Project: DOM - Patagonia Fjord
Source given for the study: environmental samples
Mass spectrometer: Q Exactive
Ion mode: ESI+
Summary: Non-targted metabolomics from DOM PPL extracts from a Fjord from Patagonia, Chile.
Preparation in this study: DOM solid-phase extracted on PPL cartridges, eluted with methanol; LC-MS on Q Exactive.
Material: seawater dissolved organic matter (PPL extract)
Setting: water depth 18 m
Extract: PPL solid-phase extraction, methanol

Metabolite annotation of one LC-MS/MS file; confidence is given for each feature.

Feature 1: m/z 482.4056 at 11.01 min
89.060 : 100
133.086 : 62
283.175 : 36 [C12H27O7+]
177.112 : 20
85.101 : 20 [C6H13+]
465.379 : 16 [C25H53O7+ (NH3 lost)]
227.201 : 9 [C14H27O2+]
117.091 : 9 [C6H13O2+]
229.216 : 8 [C14H29O2+]
171.174 : 5 [C11H23O+]
195.123 : 4 [C8H19O5+]
239.149 : 4
183.211 : 4
113.133 : 4
Annotation: Likely formula C25H52O7 ([M+NH4]+, ion C25H56NO7+). (p = 0.99).
Candidates for C25H52O7 [M+NH4]+, with the chance of each: CCCCCCCCCCCCCOCCOCCOCCOCCOCCOCCO 30% | CC(C)CCCCCCCCCCOCCOCCOCCOCCOCCOCCO 12% | other 58%

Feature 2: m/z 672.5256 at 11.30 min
89.060 : 100 [C4H9O2+]
133.086 : 54
85.101 : 18 [C6H13+]
177.112 : 17 [C8H17O4+]
117.091 : 8 [C6H13O2+]
87.044 : 7 [C4H7O2+]
285.279 : 5 [C18H37O2+]
97.101 : 5 [C7H13+]
83.086 : 4 [C6H11+]
655.498 : 3
329.305 : 3
111.117 : 3
Annotation: Likely formula C34H70O11 ([M+NH4]+, ion C34H74NO11+). Class: Organooxygen compounds. (p = 0.98).
Candidates for C34H70O11 [M+NH4]+, with the chance of each: CCCCCCCCCCCCCCOCCOCCOCCOCCOCCOCCOCCOCCOCCOCCO 50% | other 50%

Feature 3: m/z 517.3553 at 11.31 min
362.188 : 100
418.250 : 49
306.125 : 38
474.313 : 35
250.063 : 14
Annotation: No confident match or formula.

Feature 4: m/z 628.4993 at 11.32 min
89.060 : 100 [C4H9O2+]
133.086 : 59
177.112 : 19 [C8H17O4+]
85.101 : 17 [C6H13+]
117.091 : 7 [C6H13O2+]
611.473 : 7 [C32H67O10+ (NH3 lost)]
285.279 : 7 [C18H37O2+]
87.044 : 7 [C4H7O2+]
97.101 : 5 [C7H13+]
329.305 : 4 [C20H41O3+]
83.086 : 4 [C6H11+]
221.138 : 3 [C10H21O5+]
111.117 : 3 [C8H15+]
415.253 : 3 [C18H39O10+]
Annotation: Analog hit: Polidocanol | CCCCCCCCCCCCOCCOCCOCCOCCOCCOCCOCCOCCOCCO | [M+NH4]+ | delta +28.0313 | +C2H4. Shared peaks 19, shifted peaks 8. That gives C32H66O10 ([M+NH4]+). Reads as C2H4 more (chain two carbons longer, or two methyls).

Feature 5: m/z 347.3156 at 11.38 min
89.060 : 100
151.097 : 31 [C6H15O4+]
133.086 : 19
85.101 : 18 [C6H13+]
107.070 : 6 [C4H11O3+]
Annotation: The ion is C20H43O4+. Class: Organooxygen compounds. (p = 1.00)

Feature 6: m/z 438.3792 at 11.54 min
103.075 : 100 [C5H11O2+]
89.060 : 39
85.101 : 36 [C6H13+]
87.044 : 27 [C4H7O2+]
121.086 : 20
374.327 : 20 [C21H44NO4+ (C2H8O2 lost)]
86.060 : 12
147.102 : 11 [C7H15O3+]
97.101 : 10 [C7H13+]
175.097 : 9 [C8H15O4+]
315.291 : 8
271.264 : 8
83.086 : 7 [C6H11+]
117.091 : 6 [C6H13O2+]
371.258 : 6
111.117 : 6 [C8H15+]
151.112 : 5 [C10H15O+]
133.086 : 5
183.212 : 5 [C13H27+]
207.123 : 5 [C9H19O5+]
191.143 : 4 [C13H19O+]
99.117 : 4 [C7H15+]
251.164 : 4
133.102 : 4
131.070 : 4
389.268 : 3
95.085 : 3
Annotation: The ion is C23H52NO6+. (p = 0.97)

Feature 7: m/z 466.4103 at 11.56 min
85.101 : 100 [C6H13+]
89.060 : 33
117.091 : 26 [C6H13O2+]
133.086 : 16
239.149 : 13 [C10H23O6+]
99.117 : 13 [C7H15+]
285.279 : 12
227.237 : 12 [C15H31O+]
257.248 : 11
449.384 : 10 [C25H53O6+ (NH3 lost)]
199.206 : 8 [C13H27O+]
113.132 : 5 [C8H17+]
97.101 : 5 [C7H13+]
147.101 : 5 [C7H15O3+]
169.195 : 5 [C12H25+]
83.086 : 4 [C6H11+]
141.164 : 4
101.096 : 4
107.070 : 3
111.117 : 3
Annotation: Likely formula C25H52O6 ([M+NH4]+, ion C25H56NO6+). (p = 0.96).
Candidates for C25H52O6 [M+NH4]+, with the chance of each: CCCCCCCCCCOCC(C)OCC(C)OCC(C)OCC(C)OCC(C)O (in silico) 19% | CCCCCCCCCCOC(C)COC(C)COC(C)COC(C)COC(C)CO 4% | other 77%

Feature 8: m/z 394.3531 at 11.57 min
89.060 : 100
147.101 : 89 [C7H15O3+]
103.075 : 86 [C5H11O2+]
87.044 : 76 [C4H7O2+]
85.101 : 37 [C6H13+]
163.096 : 31 [C7H15O4+]
330.300 : 20 [C19H40NO3+ (C2H8O2 lost)]
86.060 : 19
133.086 : 18
377.326 : 13 [C21H45O5+ (NH3 lost)]
195.123 : 12 [C8H19O5+]
271.263 : 11
131.070 : 10 [C6H11O3+]
77.060 : 8 [C3H9O2+]
165.112 : 6 [C7H17O4+]
107.070 : 5 [C4H11O3+]
97.101 : 5 [C7H13+]
83.086 : 5 [C6H11+]
99.117 : 4 [C7H15+]
151.096 : 4
177.112 : 4
113.132 : 3
Annotation: Likely formula C21H44O5 ([M+NH4]+, ion C21H48NO5+). (p = 0.94)

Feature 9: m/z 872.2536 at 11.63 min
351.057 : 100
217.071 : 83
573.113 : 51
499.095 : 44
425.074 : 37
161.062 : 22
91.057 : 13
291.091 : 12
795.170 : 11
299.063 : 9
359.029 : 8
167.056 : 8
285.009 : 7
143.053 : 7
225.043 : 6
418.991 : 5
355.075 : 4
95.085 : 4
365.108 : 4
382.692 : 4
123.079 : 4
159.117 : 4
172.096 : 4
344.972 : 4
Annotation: No annotation.

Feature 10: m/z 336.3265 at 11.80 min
95.086 : 100 [C7H11+]
81.070 : 90 [C6H9+]
319.300 : 68 [C22H39O+ (NH3 lost)]
109.101 : 67 [C8H13+]
83.086 : 66 [C6H11+]
97.101 : 49 [C7H13+]
301.289 : 43 [C22H37+ (H2O + NH3 lost)]
123.117 : 35 [C9H15+]
121.101 : 35
336.326 : 31 [C22H42NO+ (precursor)]
133.101 : 29
135.117 : 27 [C10H15+]
93.070 : 25 [C7H9+]
147.117 : 23 [C11H15+]
107.085 : 20 [C8H11+]
161.132 : 20 [C12H17+]
111.117 : 19 [C8H15+]
119.085 : 19 [C9H11+]
149.132 : 17 [C11H17+]
114.091 : 17 [C6H12NO+]
137.132 : 16 [C10H17+]
100.076 : 16 [C5H10NO+]
175.148 : 15 [C13H19+]
105.070 : 14 [C8H9+]
97.065 : 13 [C6H9O+]
79.054 : 13 [C6H7+]
91.054 : 13 [C7H7+]
128.107 : 11 [C7H14NO+]
111.080 : 11 [C7H11O+]
85.101 : 9 [C6H13+]
151.148 : 8 [C11H19+]
163.148 : 8 [C12H19+]
86.060 : 8 [C4H8NO+]
189.164 : 8
142.123 : 7 [C8H16NO+]
137.096 : 7 [C9H13O+]
Annotation: Likely formula C22H41NO ([M+H]+, ion C22H42NO+). (p = 0.95)

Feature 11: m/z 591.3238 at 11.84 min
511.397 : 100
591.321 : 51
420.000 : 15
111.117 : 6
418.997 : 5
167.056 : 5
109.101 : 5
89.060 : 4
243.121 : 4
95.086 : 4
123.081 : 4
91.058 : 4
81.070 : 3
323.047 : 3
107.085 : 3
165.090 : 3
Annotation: No annotation.

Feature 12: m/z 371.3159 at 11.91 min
129.055 : 100 [C6H9O3+]
147.065 : 96 [C6H11O4+]
111.044 : 71 [C6H7O2+]
101.060 : 64 [C5H9O2+]
83.049 : 8 [C5H7O+]
Annotation: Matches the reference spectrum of Di(2-ethylhexyl) adipate. Formula C22H42O4, ion [M+H]+, structure CCCCC(CC)COC(=O)CCCCC(=O)OCC(CC)CCCC. Class: Fatty Acyls.

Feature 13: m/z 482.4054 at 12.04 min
89.060 : 100
133.086 : 59
465.379 : 19 [C25H53O7+ (NH3 lost)]
177.112 : 18
85.101 : 17 [C6H13+]
283.176 : 12 [C12H27O7+]
83.086 : 8 [C6H11+]
95.086 : 7 [C7H11+]
97.101 : 7 [C7H13+]
271.263 : 5
107.071 : 5 [C4H11O3+]
315.291 : 4
87.044 : 4
109.101 : 4
175.112 : 4
193.123 : 3
400.314 : 3
111.081 : 3
99.044 : 3
97.065 : 3
93.070 : 3
239.149 : 3
111.117 : 3
109.065 : 3
Annotation: Likely formula C25H52O7 ([M+NH4]+, ion C25H56NO7+). Class: Organooxygen compounds. (p = 0.95).
Candidates for C25H52O7 [M+NH4]+, with the chance of each: CCCCCCCCCCCCCOCCOCCOCCOCCOCCOCCO 30% | CC(C)CCCCCCCCCCOCCOCCOCCOCCOCCOCCO 9% | other 61%

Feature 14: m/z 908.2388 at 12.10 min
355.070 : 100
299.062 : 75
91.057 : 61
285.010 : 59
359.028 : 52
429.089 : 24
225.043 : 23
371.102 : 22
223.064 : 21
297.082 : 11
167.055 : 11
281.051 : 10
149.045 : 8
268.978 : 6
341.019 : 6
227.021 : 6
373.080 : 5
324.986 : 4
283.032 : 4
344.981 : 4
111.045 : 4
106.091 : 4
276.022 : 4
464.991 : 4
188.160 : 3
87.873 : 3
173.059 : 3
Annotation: Not annotated.

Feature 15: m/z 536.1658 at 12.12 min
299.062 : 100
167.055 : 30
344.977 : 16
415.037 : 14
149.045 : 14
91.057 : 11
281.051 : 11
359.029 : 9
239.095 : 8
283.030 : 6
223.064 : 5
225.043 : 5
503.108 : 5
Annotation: No annotation.

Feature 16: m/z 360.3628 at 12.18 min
360.363 : 100 [C25H46N+ (precursor)]
91.054 : 42 [C7H7+]
268.300 : 26 [C18H38N+ (C7H8 lost)]
119.086 : 2 [C9H11+]
Annotation: [M]+ of C25H46N: Cetalkonium, CCCCCCCCCCCCCCCC[N+](C)(C)Cc1ccccc1, or an isomer much like it. Class: Benzene and substituted derivatives. (p = 0.97).
Candidates for C25H46N [M]+, with the chance of each: Cetalkonium, CCCCCCCCCCCCCCCC[N+](C)(C)Cc1ccccc1 97% | other 3%

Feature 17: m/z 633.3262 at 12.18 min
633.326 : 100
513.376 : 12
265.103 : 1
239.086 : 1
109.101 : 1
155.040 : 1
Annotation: Unassigned.

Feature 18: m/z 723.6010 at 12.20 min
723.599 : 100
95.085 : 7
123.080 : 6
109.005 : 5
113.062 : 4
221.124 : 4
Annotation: Unassigned.
